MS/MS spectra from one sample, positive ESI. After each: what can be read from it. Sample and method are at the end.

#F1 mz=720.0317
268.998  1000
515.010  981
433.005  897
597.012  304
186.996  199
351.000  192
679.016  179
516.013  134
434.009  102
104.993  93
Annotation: No annotation. tR 17.6 min. CE 20.

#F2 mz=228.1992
95.086  1000 C7H11+
81.070  587 C6H9+
109.101  576 C8H13+
67.054  495 C5H7+
83.085  406 C6H11+
97.101  320 C7H13+
175.149  303 C13H19+ loss of 2 H2O + NH3
193.158  201 C13H21O+ loss of H2O + NH3
69.070  164 C5H9+
Annotation: The ion is C13H26NO2+. Estimated probability 1.00. tR 27.6 min. CE 20.

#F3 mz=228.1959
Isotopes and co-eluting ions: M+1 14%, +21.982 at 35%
95.086  1000 C7H11+
109.102  473 C8H13+
67.054  379 C5H7+
81.070  377 C6H9+
83.086  319 C6H11+
175.149  267 C13H19+ loss of 2 H2O + NH3
69.070  215 C5H9+
97.101  176 C7H13+
137.097  129
193.160  114 C13H21O+ loss of H2O + NH3
Annotation: The ion is C13H26NO2+. Estimated probability 1.00. tR 27.5 min. CE 20.

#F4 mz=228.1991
95.085  1000 C7H11+
109.102  577 C8H13+
81.070  499 C6H9+
67.054  340 C5H7+
175.148  296 C13H19+ loss of 2 H2O + NH3
83.086  256 C6H11+
97.101  245 C7H13+
69.070  166 C5H9+
193.158  126 C13H21O+ loss of H2O + NH3
71.049  110 C4H7O+
Annotation: The ion is C13H26NO2+. Estimated probability 1.00. tR 28.0 min. CE 20.

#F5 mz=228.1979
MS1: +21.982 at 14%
95.086  1000 C7H11+
109.102  452 C8H13+
81.070  331 C6H9+
67.055  268 C5H7+
83.086  234 C6H11+
69.070  206 C5H9+
97.101  139 C7H13+
175.147  118 C13H19+ loss of 2 H2O + NH3
193.159  114 C13H21O+ loss of H2O + NH3
151.150  104 C11H19+ loss of C2H7NO2
Annotation: The ion is C13H26NO2+. Estimated probability 1.00. tR 28.3 min. CE 20.

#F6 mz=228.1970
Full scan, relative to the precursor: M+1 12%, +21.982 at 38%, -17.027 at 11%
95.086  1000 C7H11+
109.102  473 C8H13+
67.054  436 C5H7+
81.070  389 C6H9+
83.086  388 C6H11+
97.101  330 C7H13+
69.070  309 C5H9+
175.149  221 C13H19+ loss of 2 H2O + NH3
96.088  131
193.159  120 C13H21O+ loss of H2O + NH3
Annotation: The ion is C13H26NO2+. Estimated probability 1.00. tR 27.6 min. CE 20.

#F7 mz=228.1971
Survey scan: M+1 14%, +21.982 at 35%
95.086  1000 C7H11+
109.102  460 C8H13+
81.070  436 C6H9+
67.054  323 C5H7+
69.070  261 C5H9+
83.086  202 C6H11+
175.150  197 C13H19+ loss of 2 H2O + NH3
97.102  161 C7H13+
93.070  143 C7H9+
193.157  135
Annotation: The ion is C13H26NO2+. Estimated probability 1.00. tR 27.7 min. CE 20.

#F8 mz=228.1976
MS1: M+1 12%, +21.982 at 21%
95.085  1000 C7H11+
81.070  589 C6H9+
109.102  415 C8H13+
83.086  358 C6H11+
67.054  338 C5H7+
69.070  188 C5H9+
193.160  173 C13H21O+ loss of H2O + NH3
93.070  154 C7H9+
175.149  122 C13H19+ loss of 2 H2O + NH3
97.101  100 C7H13+
Annotation: The ion is C13H26NO2+. Estimated probability 1.00. tR 28.2 min. CE 20.

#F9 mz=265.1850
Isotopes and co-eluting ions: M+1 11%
133.098  1000 C5H13N2O2+
116.072  516 C5H10NO2+
70.065  166 C4H8N+
115.087  123 C5H11N2O+
134.101  69
117.074  27
Annotation: The ion is C10H25N4O4+. Estimated probability 1.00. tR 16.7 min. CE 20.

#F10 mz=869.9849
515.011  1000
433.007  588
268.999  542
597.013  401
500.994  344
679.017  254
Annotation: No annotation. tR 17.9 min. CE 20.

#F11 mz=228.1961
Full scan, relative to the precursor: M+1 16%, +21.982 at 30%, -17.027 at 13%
95.086  1000 C7H11+
109.101  458 C8H13+
81.070  379 C6H9+
67.054  354 C5H7+
83.085  325 C6H11+
97.101  217 C7H13+
69.070  204 C5H9+
175.149  186 C13H19+ loss of 2 H2O + NH3
93.070  123 C7H9+
193.158  100 C13H21O+ loss of H2O + NH3
Annotation: The ion is C13H26NO2+. Estimated probability 1.00. tR 27.6 min. CE 20.

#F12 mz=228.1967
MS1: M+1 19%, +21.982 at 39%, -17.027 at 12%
95.086  1000 C7H11+
81.070  559 C6H9+
67.054  507 C5H7+
83.085  416 C6H11+
109.102  362 C8H13+
97.101  258 C7H13+
69.070  223 C5H9+
175.149  190 C13H19+ loss of 2 H2O + NH3
193.163  173
149.061  154
Annotation: The ion is C13H26NO2+. Estimated probability 1.00. tR 27.4 min. CE 20.

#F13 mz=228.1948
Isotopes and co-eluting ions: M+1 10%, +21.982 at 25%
95.086  1000 C7H11+
109.101  679 C8H13+
67.054  561 C5H7+
81.070  509 C6H9+
83.085  367 C6H11+
97.101  200 C7H13+
175.149  180 C13H19+ loss of 2 H2O + NH3
123.117  145 C9H15+
97.065  126 C6H9O+
193.160  126 C13H21O+ loss of H2O + NH3
Annotation: The ion is C13H26NO2+. Estimated probability 1.00. tR 28.0 min. CE 20.

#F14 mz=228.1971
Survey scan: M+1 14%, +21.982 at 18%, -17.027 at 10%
95.086  1000 C7H11+
81.070  662 C6H9+
109.102  568 C8H13+
67.054  529 C5H7+
83.085  357 C6H11+
69.070  221 C5H9+
97.101  210 C7H13+
175.149  176 C13H19+ loss of 2 H2O + NH3
93.070  151 C7H9+
193.161  130 C13H21O+ loss of H2O + NH3
Annotation: The ion is C13H26NO2+. Estimated probability 1.00. tR 28.0 min. CE 20.

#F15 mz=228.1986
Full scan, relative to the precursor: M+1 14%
95.086  1000 C7H11+
109.102  538 C8H13+
81.070  384 C6H9+
67.055  341 C5H7+
83.085  305 C6H11+
175.149  283 C13H19+ loss of 2 H2O + NH3
69.070  207 C5H9+
97.102  166 C7H13+
193.159  128 C13H21O+ loss of H2O + NH3
Annotation: The ion is C13H26NO2+. Estimated probability 1.00. tR 27.7 min. CE 20.

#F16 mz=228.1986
95.086  1000 C7H11+
81.070  550 C6H9+
109.101  505 C8H13+
83.085  452 C6H11+
67.055  403 C5H7+
175.149  219 C13H19+ loss of 2 H2O + NH3
69.070  187 C5H9+
193.160  164 C13H21O+ loss of H2O + NH3
97.102  150 C7H13+
Annotation: The ion is C13H26NO2+. Estimated probability 1.00. tR 28.0 min. CE 20.

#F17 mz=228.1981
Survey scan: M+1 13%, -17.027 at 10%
95.086  1000 C7H11+
81.070  578 C6H9+
109.101  549 C8H13+
67.054  529 C5H7+
83.085  404 C6H11+
69.070  264 C5H9+
175.150  256 C13H19+ loss of 2 H2O + NH3
97.101  188 C7H13+
193.160  139 C13H21O+ loss of H2O + NH3
Annotation: The ion is C13H26NO2+. Estimated probability 1.00. tR 27.8 min. CE 20.

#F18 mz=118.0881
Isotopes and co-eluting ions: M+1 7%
70.065  1000 C4H8N+ loss of CH4O2
118.087  315 precursor
71.069  95
116.072  81
Annotation: The ion is C5H12NO2+. Estimated probability 0.96. tR 16.7 min. CE 20.

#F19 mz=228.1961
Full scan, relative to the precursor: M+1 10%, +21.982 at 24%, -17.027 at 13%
95.086  1000 C7H11+
83.086  475 C6H11+
109.102  433 C8H13+
81.070  432 C6H9+
67.054  352 C5H7+
97.101  231 C7H13+
175.148  220 C13H19+ loss of 2 H2O + NH3
69.070  185 C5H9+
123.117  143 C9H15+
193.159  131 C13H21O+ loss of H2O + NH3
Annotation: The ion is C13H26NO2+. Estimated probability 1.00. tR 28.2 min. CE 20.

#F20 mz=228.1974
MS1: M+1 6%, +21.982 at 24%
95.085  1000 C7H11+
109.102  526 C8H13+
81.070  412 C6H9+
67.054  384 C5H7+
69.070  347 C5H9+
83.086  281 C6H11+
97.101  229 C7H13+
175.150  200 C13H19+ loss of 2 H2O + NH3
193.158  192 C13H21O+ loss of H2O + NH3
119.086  129 C9H11+
Annotation: The ion is C13H26NO2+. Estimated probability 1.00. tR 27.6 min. CE 20.

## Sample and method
Species: Homo sapiens
Mass spectrometer: Bruker Impact II QqTOF
Clinical group: compensated NAFLD-related cirrhosis
Material: serum
Method: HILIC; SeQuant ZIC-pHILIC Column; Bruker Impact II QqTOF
Sample metadata: chromatography: HILIC; SeQuant ZIC-pHILIC Column
Study: Cirrhosis-related metabolomics study
